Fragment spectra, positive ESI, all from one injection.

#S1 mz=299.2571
81.0700 <77> = C6H9+
83.0857 <85> = C6H11+
95.0855 <73> = C7H11+
97.1012 <100> = C7H13+
107.0856 <32> = C8H11+
109.1013 <55> = C8H13+
111.1168 <51> = C8H15+
119.0853 <24> = C9H11+
121.1013 <23> = C9H13+
123.1168 <40> = C9H15+
133.1013 <32> = C10H13+
135.1167 <22> = C10H15+
147.1167 <30> = C11H15+
149.1325 <23> = C11H17+
161.1328 <30> = C12H17+
175.1484 <22>
245.2262 <71> = C18H29+ (loss of 3 H2O)
263.2370 <56> = C18H31O+ (loss of 2 H2O)
Result: Ion formula C18H35O3+; adduct and structure open. Confidence 1.00. It comes off at 6.0 min.

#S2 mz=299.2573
81.0701 <83> = C6H9+
83.0857 <93> = C6H11+
95.0856 <100> = C7H11+
97.1012 <97> = C7H13+
107.0856 <26> = C8H11+
109.1013 <63> = C8H13+
111.1169 <50> = C8H15+
121.1012 <23> = C9H13+
123.1168 <40> = C9H15+
133.1011 <35> = C10H13+
135.1168 <24> = C10H15+
141.1273 <22> = C9H17O+
147.1169 <32> = C11H15+
149.1326 <25> = C11H17+
161.1326 <28> = C12H17+
175.1483 <24>
245.2264 <69> = C18H29+ (loss of 3 H2O)
263.2371 <58> = C18H31O+ (loss of 2 H2O)
Result: Ion formula C18H35O3+; adduct and structure open. Confidence 1.00. It comes off at 5.9 min.

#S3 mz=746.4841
83.0493 <24> = C5H7O+
107.0492 <17> = C7H7O+
149.0598 <17> = C9H9O2+
161.0961 <47> = C11H13O+
163.1118 <39> = C11H15O+
175.0966 <49> = C8H15O4+
184.0732 <27> = C9H12O4+•
219.1745 <32> = C15H23O+
259.1693 <21> = C17H23O2+
260.1653 <18> = C16H22NO2+
267.1226 <14> = C14H19O5+
323.1490 <95> = C17H23O6+
377.1959 <30> = C21H29O6+
379.2115 <100> = C21H31O6+
487.1949 <23>
525.2417 <15>
543.2586 <27>
599.3230 <24>
Result: Ion C42H68NO10+, likely [M+NH4]+ of C42H64O10; structure open. Confidence 0.91. It comes off at 6.5 min.

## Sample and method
Source: Homo sapiens
Acquired on: Q Exactive
Extract: methanol-water (1:1)
Method: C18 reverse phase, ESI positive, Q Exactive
Clinical group: no disease reported
Material: tooth powder
Dataset: phase2 1000 teeth
MassIVE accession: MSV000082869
